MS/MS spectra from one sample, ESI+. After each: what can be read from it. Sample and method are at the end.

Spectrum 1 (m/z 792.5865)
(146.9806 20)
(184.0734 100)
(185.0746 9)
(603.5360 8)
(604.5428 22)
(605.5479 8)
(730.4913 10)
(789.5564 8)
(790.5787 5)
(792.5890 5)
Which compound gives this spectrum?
Not annotated. RT = 464 s

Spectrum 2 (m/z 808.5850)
(146.9798 11)
(184.0724 100)
(601.5148 7)
(623.4969 16)
(624.5085 7)
(625.5159 9) = C34H74O7P+
(627.5281 8)
(747.4936 8)
(748.5007 9)
(806.5727 8)
What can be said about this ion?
Ion formula C46H83NO8P+; adduct and structure open. Class: Glycerophospholipids. Estimated probability 0.94. RT = 443 s

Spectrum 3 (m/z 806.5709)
(146.9829 12)
(184.0729 100)
(185.0786 7)
(207.9980 8)
(623.5039 20) = C41H67O4+
(624.4949 5) = C33H71NO7P+
(747.4904 16)
(748.4927 6)
(804.5515 12)
(806.5641 19) = precursor
What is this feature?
C46H81NO8P+; most likely C46H80NO8P as [M+H]+. No structure assigned. Class: Glycerophospholipids. Estimated probability 0.91. RT = 450 s

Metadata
MS platform: maXis
Sample: blank or medium control
Sample metadata: method: C18 RP-UPLC, Bruker maXis Impact QTOF; extract: ethanol; material: food
Project: ONR - Human Diet - QTOF
